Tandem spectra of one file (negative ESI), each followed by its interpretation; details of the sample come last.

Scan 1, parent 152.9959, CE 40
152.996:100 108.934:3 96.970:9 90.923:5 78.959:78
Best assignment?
The ion is C3H6O5P-. May be an in-source fragment. (p = 0.92). Eluted at 381 s.

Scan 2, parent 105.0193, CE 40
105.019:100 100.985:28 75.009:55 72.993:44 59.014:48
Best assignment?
Peaks explained: 75.009 C2H3O3-, 72.993 C2HO3-, 59.014 C2H3O2-. The ion is C3H5O4-. (p = 1.00). Eluted at 384 s.

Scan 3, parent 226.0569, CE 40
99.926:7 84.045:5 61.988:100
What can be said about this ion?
The ion is C6H12NO8-. (p = 0.93). Eluted at 385 s.

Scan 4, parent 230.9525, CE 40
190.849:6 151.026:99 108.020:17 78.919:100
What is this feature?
Main product ions: 151.026 C5H3N4O2-, 108.020 C4H2N3O-, 78.919 Br-. The ion is C5H4BrN4O2-. (p = 0.99). Eluted at 386 s.

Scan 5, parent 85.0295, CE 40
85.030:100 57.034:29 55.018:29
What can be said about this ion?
Main product ions: 57.034 C3H5O-, 55.018 C3H3O-. The ion is C4H5O2-. May be an in-source fragment. (p = 1.00). Eluted at 389 s.

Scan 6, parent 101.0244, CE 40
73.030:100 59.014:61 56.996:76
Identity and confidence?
The ion is C4H5O3-. (p = 1.00). Eluted at 391 s.

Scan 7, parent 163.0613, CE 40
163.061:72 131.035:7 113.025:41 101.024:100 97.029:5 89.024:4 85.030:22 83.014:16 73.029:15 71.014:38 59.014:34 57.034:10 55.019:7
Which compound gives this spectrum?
Peaks explained: 113.025 C5H5O3-, 101.024 C4H5O3-. The ion is C6H11O5-. Likely class: Organooxygen compounds. (p = 1.00). Eluted at 394 s.

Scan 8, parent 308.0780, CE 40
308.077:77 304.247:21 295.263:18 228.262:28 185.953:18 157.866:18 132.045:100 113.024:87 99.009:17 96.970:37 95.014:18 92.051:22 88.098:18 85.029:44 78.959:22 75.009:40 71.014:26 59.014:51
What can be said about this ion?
Peaks explained: 132.045 C8H6NO-, 113.024 C5H5O3-, 85.029 C4H5O2-, 59.014 C2H3O2-. Likely formula C14H15NO7 ([M-H]-, ion C14H14NO7-). (p = 0.94). Eluted at 396 s.
Possible structures for C14H15NO7 [M-H]- (probability): 14% Indoxyl-beta-glucuronide, O=C(O)C1OC(Oc2c[nH]c3ccccc23)C(O)C(O)C1O; 86% other

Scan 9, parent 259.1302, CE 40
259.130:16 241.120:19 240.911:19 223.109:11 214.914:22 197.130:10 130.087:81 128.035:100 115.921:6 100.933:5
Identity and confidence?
Assigned ions: 241.120 C11H17N2O4-, 223.109 C11H15N2O3-, 130.087 C6H12NO2-, 128.035 C5H6NO3-. The ion is C11H19N2O5-. Likely class: Carboxylic acids and derivatives. (p = 1.00). Eluted at 418 s.

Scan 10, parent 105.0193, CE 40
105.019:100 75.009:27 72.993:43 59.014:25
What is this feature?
Main product ions: 75.009 C2H3O3-, 72.993 C2HO3-. The ion is C3H5O4-. (p = 1.00). Eluted at 419 s.

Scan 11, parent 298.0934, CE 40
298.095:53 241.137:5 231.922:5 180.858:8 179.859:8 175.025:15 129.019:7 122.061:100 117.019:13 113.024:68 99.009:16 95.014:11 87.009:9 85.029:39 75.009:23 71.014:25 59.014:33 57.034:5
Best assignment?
Assigned ions: 122.061 C7H8NO-, 113.024 C5H5O3-, 85.029 C4H5O2-. Likely formula C13H17NO7 ([M-H]-, ion C13H16NO7-). Likely class: Organooxygen compounds. (p = 0.99). Eluted at 420 s.

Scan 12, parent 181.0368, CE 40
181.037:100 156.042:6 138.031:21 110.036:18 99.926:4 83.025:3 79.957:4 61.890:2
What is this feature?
Assigned ions: 138.031 C5H4N3O2-, 110.036 C4H4N3O-, 83.025 C3H3N2O-. The ion is C6H5N4O3-. (p = 1.00). Eluted at 421 s.

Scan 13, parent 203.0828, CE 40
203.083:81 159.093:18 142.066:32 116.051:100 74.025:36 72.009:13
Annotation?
Neutral losses: CO2 (carbon dioxide) to 159.093. Marker ions: 74.025 glycinate. Neutral formula C11H12N2O2 ([M-H]-); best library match Tryptophan, SMILES NC(Cc1c[nH]c2ccccc12)C(=O)O. Eluted at 421 s.

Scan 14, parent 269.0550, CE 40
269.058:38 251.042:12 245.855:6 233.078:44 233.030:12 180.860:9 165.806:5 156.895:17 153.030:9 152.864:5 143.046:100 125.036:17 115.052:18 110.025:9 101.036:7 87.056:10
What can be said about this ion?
Main product ions: 233.078 C8H13N2O6-, 143.046 C5H7N2O3-. Likely formula C8H14N2O6 ([M+Cl]-, ion C8H14ClN2O6-). (p = 0.92). Eluted at 423 s.
Possible structures for C8H14N2O6 [M+Cl]- (probability): 25% O=CNCC(=O)NC1OC(CO)C(O)C1O; 10% O=CNCC(=O)NC1OCC(O)C(O)C1O (in silico); 6% NC(=O)CN(C=O)C1OC(CO)C(O)C1O; 59% other

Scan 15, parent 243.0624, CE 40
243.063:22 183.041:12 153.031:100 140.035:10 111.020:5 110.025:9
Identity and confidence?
Peaks explained: 183.041 C7H7N2O4-, 153.031 C6H5N2O3-, 140.035 C6H6NO3-. C9H12N2O6, seen as [M-H]-. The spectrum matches Pseudouridine, OCC1OC(c2cnc(O)nc2O)C(O)C1O (MSI level 2). Belongs to Nucleosides, nucleotides, and analogues > Nucleoside and nucleotide analogues. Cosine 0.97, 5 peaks. Eluted at 426 s.

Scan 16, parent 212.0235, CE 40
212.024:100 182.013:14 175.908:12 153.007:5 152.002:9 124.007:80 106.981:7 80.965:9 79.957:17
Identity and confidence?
Peaks explained: 182.013 C4H8NO5S-, 152.002 C3H6NO4S-, 124.007 C2H6NO3S-, 106.981 C2H3O3S-, 80.965 HO3S-. The ion is C5H10NO6S-. Likely class: Organic sulfonic acids and derivatives. (p = 1.00). Eluted at 433 s.

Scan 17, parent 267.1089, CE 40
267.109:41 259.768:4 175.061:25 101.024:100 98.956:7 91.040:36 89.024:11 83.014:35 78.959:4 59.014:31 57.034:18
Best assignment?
Assigned ions: 101.024 C4H5O3-, 91.040 C3H7O3-, 83.014 C4H3O2-, 59.014 C2H3O2-. The ion is C10H19O8-. (p = 1.00). Eluted at 434 s.

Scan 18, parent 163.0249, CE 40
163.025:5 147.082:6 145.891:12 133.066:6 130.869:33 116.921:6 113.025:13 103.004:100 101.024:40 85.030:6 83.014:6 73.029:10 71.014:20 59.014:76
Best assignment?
Fragment formulas: 103.004 C3H3O4-, 101.024 C4H5O3-, 71.014 C3H3O2-, 59.014 C2H3O2-. The ion is C5H7O6-. (p = 0.99). Eluted at 440 s.

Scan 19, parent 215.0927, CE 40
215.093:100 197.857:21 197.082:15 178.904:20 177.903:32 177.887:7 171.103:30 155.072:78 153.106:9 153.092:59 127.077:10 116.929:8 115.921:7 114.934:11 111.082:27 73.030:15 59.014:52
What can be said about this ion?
Main product ions: 155.072 C8H11O3-, 153.092 C9H13O2-. The ion is C10H15O5-. (p = 1.00). Eluted at 440 s.

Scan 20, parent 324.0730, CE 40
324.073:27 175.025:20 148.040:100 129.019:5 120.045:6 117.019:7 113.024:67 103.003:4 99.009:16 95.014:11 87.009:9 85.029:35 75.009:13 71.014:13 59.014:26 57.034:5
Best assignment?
Main product ions: 148.040 C8H6NO2-, 113.024 C5H5O3-. The ion is C14H14NO8-. Likely class: Organooxygen compounds. (p = 1.00). Eluted at 443 s.

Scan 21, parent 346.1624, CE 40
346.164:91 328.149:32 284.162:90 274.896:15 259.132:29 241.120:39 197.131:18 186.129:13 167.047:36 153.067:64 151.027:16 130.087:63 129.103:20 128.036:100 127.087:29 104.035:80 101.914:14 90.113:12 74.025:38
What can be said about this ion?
Fragments: 284.162 C13H22N3O4-, 128.036 C5H6NO3-. Likely formula C14H25N3O7 ([M-H]-, ion C14H24N3O7-). Likely class: Polypeptides. (p = 0.99). Eluted at 448 s.
Possible structures for C14H25N3O7 [M-H]- (probability): 5% Leu-Glu-Ser, CC(C)CC(N)C(=O)NC(CCC(=O)O)C(=O)NC(CO)C(=O)O; 5% Ile-Glu-Ser, CCC(C)C(N)C(=O)NC(CCC(=O)O)C(=O)NC(CO)C(=O)O; 90% other

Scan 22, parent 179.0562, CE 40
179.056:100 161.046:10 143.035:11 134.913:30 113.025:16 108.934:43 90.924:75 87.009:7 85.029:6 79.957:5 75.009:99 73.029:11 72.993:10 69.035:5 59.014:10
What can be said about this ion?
Fragments: 161.046 C6H9O5-, 143.035 C6H7O4-, 113.025 C5H5O3-, 75.009 C2H3O3-, 73.029 C3H5O2-, 72.993 C2HO3-. Likely formula C6H12O6 ([M-H]-, ion C6H11O6-). (p = 0.99). Eluted at 449 s.

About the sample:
Instrument: Thermo Q Exactive HF-X Orbitrap
This injection: run type: pooled QC; method: negative ion data-dependent MS/MS; material: Blood (serum); chromatography: HILIC; SeQuant ZIC- pHILIC (150 x 2.1mm,5um)
Study: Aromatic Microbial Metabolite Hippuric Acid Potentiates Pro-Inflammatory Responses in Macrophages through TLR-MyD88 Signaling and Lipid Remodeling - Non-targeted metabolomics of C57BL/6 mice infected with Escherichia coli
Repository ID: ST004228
